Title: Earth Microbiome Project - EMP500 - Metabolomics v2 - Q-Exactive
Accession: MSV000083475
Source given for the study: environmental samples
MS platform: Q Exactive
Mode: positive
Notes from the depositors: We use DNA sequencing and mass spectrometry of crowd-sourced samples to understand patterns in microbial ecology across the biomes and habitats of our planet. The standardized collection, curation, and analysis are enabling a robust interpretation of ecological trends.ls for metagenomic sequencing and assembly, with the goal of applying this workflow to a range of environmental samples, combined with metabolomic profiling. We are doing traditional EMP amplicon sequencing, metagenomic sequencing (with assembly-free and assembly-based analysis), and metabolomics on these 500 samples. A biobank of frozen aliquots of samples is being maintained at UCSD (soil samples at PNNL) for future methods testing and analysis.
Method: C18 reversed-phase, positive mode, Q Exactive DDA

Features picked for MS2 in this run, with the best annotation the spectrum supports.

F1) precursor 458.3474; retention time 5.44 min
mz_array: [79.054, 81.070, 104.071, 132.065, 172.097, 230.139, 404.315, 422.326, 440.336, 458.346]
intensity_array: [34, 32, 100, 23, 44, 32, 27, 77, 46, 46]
ion: ["C6H7+", "C6H9+", "C4H10NO2+", "C5H10NO3+", "C8H14NO3+", "C11H20NO4+", "C25H42NO3+ loss of 3 H2O", "C25H44NO4+ loss of 2 H2O", "C25H46NO5+ loss of H2O", "precursor"]
Call: Tentative composition C25H48NO6+. Estimated probability 0.78.

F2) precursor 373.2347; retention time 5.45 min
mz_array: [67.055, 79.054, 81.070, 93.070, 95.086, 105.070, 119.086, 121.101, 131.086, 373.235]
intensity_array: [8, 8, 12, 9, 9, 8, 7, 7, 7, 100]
ion: ["C5H7+", "C6H7+", "C6H9+", "C7H9+", "C7H11+", "C8H9+", "C9H11+", null, "C10H11+", "precursor"]
Call: C21H34NaO4+; most likely C21H34O4 as [M+Na]+. No structure assigned. Estimated probability 0.91.
Structure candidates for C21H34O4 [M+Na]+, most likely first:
Tetrahydrocorticosterone, CC12CC(O)C3C(CCC4CC(O)CCC43C)C1CCC2C(=O)CO: 10%
other: 90%

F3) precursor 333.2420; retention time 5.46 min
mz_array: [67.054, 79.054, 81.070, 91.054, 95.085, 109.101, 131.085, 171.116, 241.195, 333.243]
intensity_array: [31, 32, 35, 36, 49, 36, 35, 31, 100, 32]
ion: ["C5H7+", "C6H7+", "C6H9+", "C7H7+", "C7H11+", "C8H13+", "C10H11+", "C13H15+", "C18H25+ loss of C3H8O3", "precursor"]
Call: The ion is C21H33O3+. Estimated probability 1.00.

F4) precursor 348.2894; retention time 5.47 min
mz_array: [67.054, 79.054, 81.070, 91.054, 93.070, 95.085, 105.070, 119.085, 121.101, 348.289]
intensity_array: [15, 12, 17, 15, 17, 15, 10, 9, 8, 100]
ion: ["C5H7+", "C6H7+", "C6H9+", "C7H7+", "C7H9+", "C7H11+", "C8H9+", "C9H11+", null, "precursor"]
Call: The ion is C22H38NO2+. Estimated probability 1.00.

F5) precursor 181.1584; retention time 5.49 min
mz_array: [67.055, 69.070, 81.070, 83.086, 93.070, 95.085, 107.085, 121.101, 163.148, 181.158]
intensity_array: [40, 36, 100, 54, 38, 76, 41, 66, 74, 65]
ion: ["C5H7+", "C5H9+", "C6H9+", "C6H11+ loss of C6H10O", "C7H9+ loss of C5H12O", "C7H11+ loss of C5H10O", "C8H11+ loss of C4H10O", null, "C12H19+ loss of H2O", "precursor"]
Call: The ion is C12H21O+. Estimated probability 1.00.

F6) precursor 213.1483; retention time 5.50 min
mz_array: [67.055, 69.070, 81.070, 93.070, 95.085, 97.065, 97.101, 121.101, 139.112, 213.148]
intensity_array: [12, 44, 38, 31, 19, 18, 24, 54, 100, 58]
ion: ["C5H7+", "C5H9+", "C6H9+", "C7H9+", "C7H11+", "C6H9O+", "C7H13+", null, "C9H15O+ loss of C3H6O2", "precursor"]
Call: The ion is C12H21O3+. Estimated probability 1.00.

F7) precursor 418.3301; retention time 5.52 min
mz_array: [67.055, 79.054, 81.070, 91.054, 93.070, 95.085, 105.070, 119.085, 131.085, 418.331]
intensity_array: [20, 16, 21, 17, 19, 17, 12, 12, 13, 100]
ion: ["C5H7+", "C6H7+", "C6H9+", "C7H7+", "C7H9+", "C7H11+", "C8H9+", "C9H11+", "C10H11+", "precursor"]
Call: The ion is C26H44NO3+. Estimated probability 0.99.

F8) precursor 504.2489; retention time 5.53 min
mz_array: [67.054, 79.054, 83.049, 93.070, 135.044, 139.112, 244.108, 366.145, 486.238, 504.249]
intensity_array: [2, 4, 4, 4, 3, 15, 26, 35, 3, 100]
ion: ["C5H7+", "C6H7+", "C5H7O+", "C7H9+", "C8H7O2+", "C9H15O+", "C13H14N3O2+", "C20H20N3O4+", "C29H32N3O4+ loss of H2O", "precursor"]
Call: C29H34N3O5+; most likely C29H33N3O5 as [M+H]+. No structure assigned. Estimated probability 0.91.

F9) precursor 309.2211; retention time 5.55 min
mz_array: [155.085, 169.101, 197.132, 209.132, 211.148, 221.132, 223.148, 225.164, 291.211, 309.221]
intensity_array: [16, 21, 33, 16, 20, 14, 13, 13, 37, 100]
ion: ["C12H11+", "C13H13+", "C15H17+", "C16H17+", "C16H19+ loss of C6H10O", "C17H17+ loss of C5H12O", "C17H19+ loss of C5H10O", "C17H21+ loss of C5H8O", "C22H27+ loss of H2O", "precursor"]
Call: The ion is C22H29O+. Estimated probability 0.92.

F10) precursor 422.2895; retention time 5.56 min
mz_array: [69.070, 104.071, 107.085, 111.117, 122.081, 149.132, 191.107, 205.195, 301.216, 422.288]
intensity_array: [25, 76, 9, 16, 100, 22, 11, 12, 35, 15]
ion: ["C5H9+", "C4H10NO2+", "C8H11+", "C8H15+", "C4H12NO3+", "C11H17+", "C12H15O2+", "C15H25+", "C20H29O2+", "precursor"]
Call: The ion is C24H40NO5+. Estimated probability 0.91.

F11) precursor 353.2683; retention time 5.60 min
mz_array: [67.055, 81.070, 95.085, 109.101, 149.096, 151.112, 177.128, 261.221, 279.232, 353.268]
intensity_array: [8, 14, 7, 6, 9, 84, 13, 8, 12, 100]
ion: ["C5H7+", "C6H9+", "C7H11+", "C8H13+", "C10H13O+", "C10H15O+", "C12H17O+", "C18H29O+ loss of C3H8O3", "C18H31O2+ loss of C3H6O2", "precursor"]
Call: The ion is C21H37O4+. Estimated probability 1.00.

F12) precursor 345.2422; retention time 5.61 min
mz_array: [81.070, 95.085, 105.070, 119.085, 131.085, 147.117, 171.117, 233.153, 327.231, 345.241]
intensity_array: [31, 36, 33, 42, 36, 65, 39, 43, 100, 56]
ion: ["C6H9+", "C7H11+", "C8H9+", "C9H11+", "C10H11+", "C11H15+", "C13H15+", "C15H21O2+", "C22H31O2+ loss of H2O", "precursor"]
Call: The ion is C22H33O3+. Estimated probability 1.00.

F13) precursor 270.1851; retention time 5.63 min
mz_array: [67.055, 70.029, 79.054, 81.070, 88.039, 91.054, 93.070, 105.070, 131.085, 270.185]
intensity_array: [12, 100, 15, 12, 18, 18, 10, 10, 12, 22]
ion: ["C5H7+", "C3H4NO+", "C6H7+", "C6H9+", null, "C7H7+", "C7H9+", "C8H9+", "C10H11+", "precursor"]
Call: The ion is C18H24NO+. Estimated probability 0.94.

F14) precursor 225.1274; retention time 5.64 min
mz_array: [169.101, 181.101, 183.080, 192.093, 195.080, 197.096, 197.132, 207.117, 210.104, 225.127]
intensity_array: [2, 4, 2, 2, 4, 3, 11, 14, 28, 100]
ion: ["C13H13+ loss of C3H4O", "C14H13+ loss of C2H4O", "C13H11O+ loss of C3H6", null, "C14H11O+ loss of C2H6", "C14H13O+ loss of C2H4", "C15H17+ loss of CO", "C16H15+ loss of H2O", "C15H14O+•", "precursor"]
Call: The ion is C16H17O+. Estimated probability 0.99.

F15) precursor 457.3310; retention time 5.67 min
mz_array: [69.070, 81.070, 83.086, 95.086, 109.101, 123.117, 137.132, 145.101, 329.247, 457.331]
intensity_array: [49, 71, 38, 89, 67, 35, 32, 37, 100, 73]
ion: ["C5H9+", "C6H9+", "C6H11+", "C7H11+", "C8H13+", "C9H15+", "C10H17+", "C11H13+", "C22H33O2+", "precursor"]
Call: The ion is C29H45O4+. Estimated probability 0.94.

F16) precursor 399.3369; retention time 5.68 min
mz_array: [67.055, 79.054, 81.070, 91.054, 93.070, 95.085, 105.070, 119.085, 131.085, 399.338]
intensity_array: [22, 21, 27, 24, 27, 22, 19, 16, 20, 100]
ion: ["C5H7+", "C6H7+", "C6H9+", "C7H7+", "C7H9+", "C7H11+", "C8H9+", "C9H11+", "C10H11+", "precursor"]
Call: Level 4: C26H42N2O | [M+H]+.

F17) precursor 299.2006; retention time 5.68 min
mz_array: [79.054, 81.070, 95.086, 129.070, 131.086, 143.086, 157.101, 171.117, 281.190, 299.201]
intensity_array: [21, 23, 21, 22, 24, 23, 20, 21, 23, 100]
ion: ["C6H7+", "C6H9+", "C7H11+", "C10H9+", "C10H11+", "C11H11+", "C12H13+", "C13H15+", "C20H25O+ loss of H2O", "precursor"]
Call: The ion is C20H27O2+. Estimated probability 1.00.

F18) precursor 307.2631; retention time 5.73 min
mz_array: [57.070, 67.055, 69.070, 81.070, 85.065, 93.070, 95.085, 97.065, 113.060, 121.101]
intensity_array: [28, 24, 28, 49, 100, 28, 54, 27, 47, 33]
ion: ["C4H9+", "C5H7+", "C5H9+", "C6H9+", "C5H9O+", "C7H9+", "C7H11+", "C6H9O+", "C6H9O2+", null]
Call: The ion is C20H35O2+. Estimated probability 0.99.

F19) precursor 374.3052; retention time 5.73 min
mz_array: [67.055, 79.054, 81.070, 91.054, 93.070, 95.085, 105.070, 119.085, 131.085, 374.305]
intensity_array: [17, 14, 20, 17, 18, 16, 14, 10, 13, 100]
ion: ["C5H7+", "C6H7+", "C6H9+", "C7H7+", "C7H9+", "C7H11+", "C8H9+", "C9H11+", "C10H11+", "precursor"]
Call: The ion is C24H40NO2+. Estimated probability 0.99.

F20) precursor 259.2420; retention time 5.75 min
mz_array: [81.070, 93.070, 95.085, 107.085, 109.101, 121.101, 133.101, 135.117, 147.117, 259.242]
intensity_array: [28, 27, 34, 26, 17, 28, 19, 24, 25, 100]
ion: ["C6H9+", "C7H9+", "C7H11+", "C8H11+", "C8H13+", null, "C10H13+", "C10H15+", "C11H15+", "precursor"]
Call: The ion is C19H31+. Estimated probability 1.00.

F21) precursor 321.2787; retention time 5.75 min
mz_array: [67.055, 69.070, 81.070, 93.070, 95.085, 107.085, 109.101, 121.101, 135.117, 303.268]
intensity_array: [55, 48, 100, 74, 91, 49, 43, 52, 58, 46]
ion: ["C5H7+", "C5H9+", "C6H9+", "C7H9+", "C7H11+", "C8H11+", "C8H13+", null, "C10H15+", "C21H35O+ loss of H2O"]
Call: The ion is C21H37O2+. Estimated probability 1.00.

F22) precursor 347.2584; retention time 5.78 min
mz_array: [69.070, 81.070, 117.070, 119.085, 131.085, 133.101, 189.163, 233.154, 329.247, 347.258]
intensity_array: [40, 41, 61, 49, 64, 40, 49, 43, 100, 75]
ion: ["C5H9+", "C6H9+", "C9H9+", "C9H11+", "C10H11+", "C10H13+", "C14H21+", "C15H21O2+", "C22H33O2+ loss of H2O", "precursor"]
Call: The ion is C22H35O3+. Estimated probability 1.00.

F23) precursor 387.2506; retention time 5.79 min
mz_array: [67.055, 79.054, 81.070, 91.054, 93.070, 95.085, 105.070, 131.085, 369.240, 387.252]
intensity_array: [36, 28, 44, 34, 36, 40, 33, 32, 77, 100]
ion: ["C5H7+", "C6H7+", "C6H9+", "C7H7+", "C7H9+", "C7H11+", "C8H9+", "C10H11+", "C22H34NaO3+ loss of H2O", "precursor"]
Call: C22H36NaO4+; most likely C22H36O4 as [M+Na]+. No structure assigned. This ion alone may not settle the call. Estimated probability 0.85.

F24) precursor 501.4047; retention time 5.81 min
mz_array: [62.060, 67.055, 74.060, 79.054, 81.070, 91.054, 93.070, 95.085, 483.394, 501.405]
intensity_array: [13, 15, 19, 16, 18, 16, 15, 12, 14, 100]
ion: ["C2H8NO+", "C5H7+", "C3H8NO+", "C6H7+", "C6H9+", "C7H7+", "C7H9+", "C7H11+", "C31H51N2O2+ loss of H2O", "precursor"]
Call: Tentative composition C31H53N2O3+. Estimated probability 0.70.

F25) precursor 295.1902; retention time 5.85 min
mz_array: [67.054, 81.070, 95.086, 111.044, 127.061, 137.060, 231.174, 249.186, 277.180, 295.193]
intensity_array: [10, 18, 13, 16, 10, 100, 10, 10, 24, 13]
ion: ["C5H7+", "C6H9+", "C7H11+", "C6H7O2+", null, "C8H9O2+", "C16H23O+ loss of CH2O2 + H2O", "C16H25O2+ loss of CH2O2", "C17H25O3+ loss of H2O", "precursor"]
Call: C17H27O4+; most likely C17H26O4 as [M+H]+. No structure assigned. Estimated probability 0.82.

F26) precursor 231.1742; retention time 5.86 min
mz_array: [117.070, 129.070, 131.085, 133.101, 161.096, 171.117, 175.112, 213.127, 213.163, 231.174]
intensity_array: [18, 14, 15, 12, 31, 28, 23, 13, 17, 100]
ion: ["C9H9+", "C10H9+", "C10H11+", "C10H13+ loss of C6H10O", "C11H13O+ loss of C5H10", "C13H15+ loss of C3H8O", "C12H15O+ loss of C4H8", null, "C16H21+ loss of H2O", "precursor"]
Call: The ion is C16H23O+. Estimated probability 1.00.

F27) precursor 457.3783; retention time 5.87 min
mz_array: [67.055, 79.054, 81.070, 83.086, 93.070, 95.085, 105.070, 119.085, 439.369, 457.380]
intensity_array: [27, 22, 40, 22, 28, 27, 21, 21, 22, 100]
ion: ["C5H7+", "C6H7+", "C6H9+", "C6H11+", "C7H9+", "C7H11+", "C8H9+", "C9H11+", "C29H47N2O+ loss of H2O", "precursor"]
Call: Level 4: C29H49N2O2+.

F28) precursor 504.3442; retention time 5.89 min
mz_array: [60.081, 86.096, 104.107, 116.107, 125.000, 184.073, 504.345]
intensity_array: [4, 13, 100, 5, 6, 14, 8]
ion: ["C3H10N+", "C5H12N+", "C5H14NO+", "C6H14NO+", "C2H6O4P+", "C5H15NO4P+", "precursor"]
Call: C26H51NO6P+; most likely C26H50NO6P as [M+H]+. No structure assigned. Estimated probability 0.91.

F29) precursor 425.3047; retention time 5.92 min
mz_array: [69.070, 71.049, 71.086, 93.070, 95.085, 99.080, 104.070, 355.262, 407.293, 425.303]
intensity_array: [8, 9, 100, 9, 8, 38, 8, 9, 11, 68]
ion: ["C5H9+", "C4H7O+", "C5H11+", "C7H9+", "C7H11+", "C6H11O+", null, "C24H35O2+ loss of C4H6O", null, "precursor"]
Call: The ion is C28H41O3+. Estimated probability 0.97.

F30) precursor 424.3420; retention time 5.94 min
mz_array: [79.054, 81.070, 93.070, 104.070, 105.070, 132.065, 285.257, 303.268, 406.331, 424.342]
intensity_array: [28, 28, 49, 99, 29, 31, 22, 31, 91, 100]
ion: ["C6H7+", "C6H9+", "C7H9+", "C4H10NO2+", "C8H9+", "C5H10NO3+", null, "C21H35O+", "C25H44NO3+ loss of H2O", "precursor"]
Call: Tentative composition C25H46NO4+. Estimated probability 0.89.
